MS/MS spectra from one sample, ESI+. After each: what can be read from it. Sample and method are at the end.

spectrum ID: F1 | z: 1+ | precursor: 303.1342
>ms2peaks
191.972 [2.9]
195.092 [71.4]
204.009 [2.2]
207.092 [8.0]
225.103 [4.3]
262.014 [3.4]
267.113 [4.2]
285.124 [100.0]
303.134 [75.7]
Likely formula C16H18N2O4 ([M+H]+, ion C16H19N2O4+). Observed at 143 s.
Annotated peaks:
195.092: C13H11N2+ (C3H8O4 lost)
207.092: C14H11N2+ (C2H8O4 lost)
225.103: C14H13N2O+ (C2H6O3 lost)
267.113: C16H15N2O2+ (2 H2O lost)
285.124: C16H17N2O3+ (H2O lost)
303.134: precursor
Ranked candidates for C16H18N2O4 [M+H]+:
Aspergillspin B, OCC(O)C(O)CC(O)c1nccc2c1[nH]c1ccccc12: 0.52
other: 0.48

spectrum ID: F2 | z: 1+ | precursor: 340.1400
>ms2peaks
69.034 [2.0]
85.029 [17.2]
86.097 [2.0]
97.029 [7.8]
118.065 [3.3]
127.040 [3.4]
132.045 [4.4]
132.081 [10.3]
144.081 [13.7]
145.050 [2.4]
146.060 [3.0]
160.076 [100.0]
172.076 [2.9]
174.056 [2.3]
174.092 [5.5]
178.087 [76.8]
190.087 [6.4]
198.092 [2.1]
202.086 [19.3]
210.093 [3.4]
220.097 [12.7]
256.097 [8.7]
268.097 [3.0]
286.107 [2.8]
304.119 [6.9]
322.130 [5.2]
Likely formula C16H21NO7 ([M+H]+, ion C16H22NO7+). Observed at 145 s.
Annotated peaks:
85.029: C4H5O2+
97.029: C5H5O2+
132.045: C8H6NO+
132.081: C9H10N+
144.081: C10H10N+ (C6H12O7 lost)
160.076: C10H10NO+ (C6H12O6 lost)
174.092: C11H12NO+ (C5H10O6 lost)
178.087: C10H12NO2+ (C6H10O5 lost)
190.087: C11H12NO2+ (C5H10O5 lost)
202.086: C12H12NO2+ (C4H10O5 lost)
220.097: C12H14NO3+ (C4H8O4 lost)
256.097: C15H14NO3+ (CH8O4 lost)
304.119: C16H18NO5+ (2 H2O lost)
Ranked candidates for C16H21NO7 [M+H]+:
OCC1OC(N2c3ccccc3C3(O)CCOC23)C(O)C(O)C1O: 0.32
other: 0.68

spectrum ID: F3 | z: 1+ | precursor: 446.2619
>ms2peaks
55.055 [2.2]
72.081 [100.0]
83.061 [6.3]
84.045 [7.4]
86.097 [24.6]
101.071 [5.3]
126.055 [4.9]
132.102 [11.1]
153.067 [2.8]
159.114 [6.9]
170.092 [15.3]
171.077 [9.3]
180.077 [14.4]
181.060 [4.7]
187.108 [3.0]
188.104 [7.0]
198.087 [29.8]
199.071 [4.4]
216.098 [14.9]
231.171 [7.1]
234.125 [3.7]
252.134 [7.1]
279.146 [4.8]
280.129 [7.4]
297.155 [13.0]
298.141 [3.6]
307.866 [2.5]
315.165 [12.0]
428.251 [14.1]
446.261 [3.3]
Likely formula C19H35N5O7 ([M+H]+, ion C19H36N5O7+). Observed at 151 s.
Annotated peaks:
72.081: C4H10N+
83.061: C4H7N2+
84.045: C4H6NO+
86.097: C5H12N+
101.071: C4H9N2O+
126.055: C6H8NO2+
132.102: C6H14NO2+
159.114: C7H15N2O2+
170.092: C7H12N3O2+
171.077: C7H11N2O3+
180.077: C8H10N3O2+
181.060: C8H9N2O3+
188.104: C7H14N3O3+
198.087: C8H12N3O3+
199.071: C8H11N2O4+
216.098: C8H14N3O4+
231.171: C11H23N2O3+
252.134: C12H18N3O3+ (C7H18N2O4 lost)
297.155: C13H21N4O4+ (C6H15NO3 lost)
315.165: C13H23N4O5+ (C6H13NO2 lost)
428.251: C19H34N5O6+ (H2O lost)
446.261: precursor

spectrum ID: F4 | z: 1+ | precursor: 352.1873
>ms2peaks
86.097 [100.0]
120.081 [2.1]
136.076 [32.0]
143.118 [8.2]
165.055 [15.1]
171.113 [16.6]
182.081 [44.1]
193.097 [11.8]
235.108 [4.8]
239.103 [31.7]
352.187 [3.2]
Likely formula C17H25N3O5 ([M+H]+, ion C17H26N3O5+). Class: Polypeptides. Observed at 158 s.
Annotated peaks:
86.097: C5H12N+
136.076: C8H10NO+
143.118: C7H15N2O+
165.055: C9H9O3+ (C8H17N3O2 lost)
171.113: C8H15N2O2+ (C9H11NO3 lost)
182.081: C9H12NO3+ (C8H14N2O2 lost)
193.097: C10H13N2O2+ (C7H13NO3 lost)
235.108: C12H15N2O3+ (C5H11NO2 lost)
239.103: C11H15N2O4+ (C6H11NO lost)
352.187: precursor
Ranked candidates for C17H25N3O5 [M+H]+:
Leu-Gly-Tyr, CC(C)CC(N)C(=O)NCC(=O)NC(Cc1ccc(O)cc1)C(=O)O: 0.51
Ile-Gly-Tyr, CCC(C)C(N)C(=O)NCC(=O)NC(Cc1ccc(O)cc1)C(=O)O: 0.07
Gly-Leu-Tyr, CC(C)CC(NC(=O)CN)C(=O)NC(Cc1ccc(O)cc1)C(=O)O: 0.04
other: 0.38

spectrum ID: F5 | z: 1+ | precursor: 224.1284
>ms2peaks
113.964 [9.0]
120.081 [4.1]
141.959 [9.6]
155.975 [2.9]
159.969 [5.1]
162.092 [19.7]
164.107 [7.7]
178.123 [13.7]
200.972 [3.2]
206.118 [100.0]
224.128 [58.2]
Composition C12H18NO3+; not identified further. Observed at 161 s.
Annotated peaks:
120.081: C8H10N+ (C4H8O3 lost)
162.092: C10H12NO+ (C2H6O2 lost)
164.107: C10H14NO+ (C2H4O2 lost)
178.123: C11H16NO+ (CH2O2 lost)
206.118: C12H16NO2+ (H2O lost)
224.128: precursor

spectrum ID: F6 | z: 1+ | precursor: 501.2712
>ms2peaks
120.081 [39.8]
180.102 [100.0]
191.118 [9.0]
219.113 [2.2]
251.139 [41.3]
Composition C26H37N4O6+; not identified further. Observed at 164 s.
Annotated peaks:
120.081: C8H10N+
180.102: C10H14NO2+
191.118: C11H15N2O+
251.139: C13H19N2O3+
Ranked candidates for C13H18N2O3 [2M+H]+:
COC(=O)C(Cc1ccccc1)NC(=O)C(C)N: 0.30
methyl 2-[[2-(methylamino)acetyl]amino]-3-phenylpropanoate, CNCC(=O)NC(Cc1ccccc1)C(=O)OC: 0.05
other: 0.65

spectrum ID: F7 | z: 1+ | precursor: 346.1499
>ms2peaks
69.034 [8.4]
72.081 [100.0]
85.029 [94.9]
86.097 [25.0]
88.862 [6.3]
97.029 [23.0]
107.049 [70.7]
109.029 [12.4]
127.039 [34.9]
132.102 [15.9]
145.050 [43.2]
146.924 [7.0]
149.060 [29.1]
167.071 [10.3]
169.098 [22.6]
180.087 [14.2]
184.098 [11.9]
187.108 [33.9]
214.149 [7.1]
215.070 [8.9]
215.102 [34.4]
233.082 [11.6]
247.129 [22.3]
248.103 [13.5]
Composition C15H24NO8+; not identified further. Observed at 165 s.
Annotated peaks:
69.034: C4H5O+
85.029: C4H5O2+
97.029: C5H5O2+
107.049: C7H7O+
109.029: C6H5O2+
127.039: C6H7O3+
145.050: C6H9O4+
149.060: C9H9O2+ (C6H15NO6 lost)
167.071: C9H11O3+ (C6H13NO5 lost)
180.087: C6H14NO5+ (C9H10O3 lost)
215.070: C13H11O3+ (C2H13NO5 lost)

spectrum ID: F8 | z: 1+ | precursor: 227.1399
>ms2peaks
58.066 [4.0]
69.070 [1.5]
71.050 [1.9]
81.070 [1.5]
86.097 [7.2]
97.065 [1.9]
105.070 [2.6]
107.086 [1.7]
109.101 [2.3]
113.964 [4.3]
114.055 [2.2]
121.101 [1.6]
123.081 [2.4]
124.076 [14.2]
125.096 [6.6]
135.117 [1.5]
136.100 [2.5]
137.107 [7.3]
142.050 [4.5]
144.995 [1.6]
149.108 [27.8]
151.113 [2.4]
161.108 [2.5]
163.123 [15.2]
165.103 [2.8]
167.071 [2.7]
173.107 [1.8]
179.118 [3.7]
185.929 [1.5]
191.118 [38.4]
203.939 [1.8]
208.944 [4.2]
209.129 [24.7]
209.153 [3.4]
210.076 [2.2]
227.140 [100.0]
Likely formula C11H18N2O3 ([M+H]+, ion C11H19N2O3+). Observed at 168 s.
Annotated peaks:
58.066: C3H8N+ (C8H11NO3 lost)
71.050: C4H7O+ (C7H12N2O2 lost)
86.097: C5H12N+ (C6H7NO3 lost)
97.065: C6H9O+ (C5H10N2O2 lost)
105.070: C8H9+ (C3H10N2O3 lost)
107.086: C8H11+ (C3H8N2O3 lost)
109.101: C8H13+ (C3H6N2O3 lost)
114.055: C5H8NO2+ (C6H11NO lost)
121.101: C9H13+ (C2H6N2O3 lost)
123.081: C8H11O+ (C3H8N2O2 lost)
124.076: C7H10NO+ (C4H9NO2 lost)
125.096: C8H13O+ (C3H6N2O2 lost)
137.107: C8H13N2+ (C3H6O3 lost)
142.050: C6H8NO3+ (C5H11N lost)
149.108: C9H13N2+ (C2H6O3 lost)
161.108: C10H13N2+ (CH6O3 lost)
163.123: C10H15N2+ (CH2O2 + H2O lost)
165.103: C9H13N2O+ (C2H6O2 lost)
167.071: C9H11O3+ (C2H8N2 lost)
173.107: C11H13N2+ (3 H2O lost)
179.118: C10H15N2O+ (CH4O2 lost)
191.118: C11H15N2O+ (2 H2O lost)
209.129: C11H17N2O2+ (H2O lost)
227.140: precursor
Ranked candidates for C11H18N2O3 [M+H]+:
Cc1nc(C)c(CC(O)C(O)CO)nc1C (in silico): 0.12
other: 0.88

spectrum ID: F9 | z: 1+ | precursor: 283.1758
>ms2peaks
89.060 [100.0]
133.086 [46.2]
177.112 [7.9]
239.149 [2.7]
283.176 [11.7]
Hexaethylene glycol, C12H26O7, [M+H]+, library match (level 2). SMILES OCCOCCOCCOCCOCCOCCO. Observed at 169 s.
Annotated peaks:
89.060: C4H9O2+ (C8H18O5 lost)
133.086: C6H13O3+ (C6H14O4 lost)
177.112: C8H17O4+ (C4H10O3 lost)
239.149: C10H23O6+ (C2H4O lost)
283.176: precursor

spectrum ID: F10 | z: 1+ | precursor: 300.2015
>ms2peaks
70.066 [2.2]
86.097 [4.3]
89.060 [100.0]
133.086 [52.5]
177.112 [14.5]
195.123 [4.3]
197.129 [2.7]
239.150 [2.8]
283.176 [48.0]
C12H26O7, seen as [M+NH4]+; assigned to Hexaethylene glycol, OCCOCCOCCOCCOCCOCCO. Observed at 169 s.
Annotated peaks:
89.060: C4H9O2+
133.086: C6H13O3+ (C6H17NO4 lost)
195.123: C8H19O5+ (C4H11NO2 lost)
283.176: C12H27O7+ (NH3 lost)
Ranked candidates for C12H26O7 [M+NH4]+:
Hexaethylene glycol, OCCOCCOCCOCCOCCOCCO: 0.94
other: 0.06

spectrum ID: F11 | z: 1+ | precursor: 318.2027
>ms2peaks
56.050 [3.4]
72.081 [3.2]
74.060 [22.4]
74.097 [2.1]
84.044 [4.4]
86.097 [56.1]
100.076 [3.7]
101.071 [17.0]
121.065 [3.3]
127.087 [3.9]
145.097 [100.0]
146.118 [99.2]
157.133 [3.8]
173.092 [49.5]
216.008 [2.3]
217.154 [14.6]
Likely formula C14H27N3O5 ([M+H]+, ion C14H28N3O5+). Observed at 170 s.
Annotated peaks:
74.060: C3H8NO+
84.044: C4H6NO+
86.097: C5H12N+
101.071: C4H9N2O+
145.097: C6H13N2O2+ (C8H15NO3 lost)
146.118: C7H16NO2+ (C7H12N2O3 lost)
173.092: C7H13N2O3+ (C7H15NO2 lost)
217.154: C10H21N2O3+ (C4H7NO2 lost)

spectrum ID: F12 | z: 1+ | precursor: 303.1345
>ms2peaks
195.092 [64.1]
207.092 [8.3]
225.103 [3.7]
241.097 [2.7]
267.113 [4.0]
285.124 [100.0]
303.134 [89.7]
Likely formula C16H18N2O4 ([M+H]+, ion C16H19N2O4+). Observed at 173 s.
Annotated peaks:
195.092: C13H11N2+ (C3H8O4 lost)
207.092: C14H11N2+ (C2H8O4 lost)
267.113: C16H15N2O2+ (2 H2O lost)
285.124: C16H17N2O3+ (H2O lost)
303.134: precursor
Ranked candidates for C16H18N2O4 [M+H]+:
Aspergillspin B, OCC(O)C(O)CC(O)c1nccc2c1[nH]c1ccccc12: 0.52
other: 0.48

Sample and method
Mass spectrometer: Q Exactive
Study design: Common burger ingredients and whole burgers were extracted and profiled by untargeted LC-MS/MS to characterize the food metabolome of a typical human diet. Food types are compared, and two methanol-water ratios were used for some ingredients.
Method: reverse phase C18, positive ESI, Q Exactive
Extract: methanol-water 1:1
Material: Burger
Title: Burger ingredients common human diet
Tags: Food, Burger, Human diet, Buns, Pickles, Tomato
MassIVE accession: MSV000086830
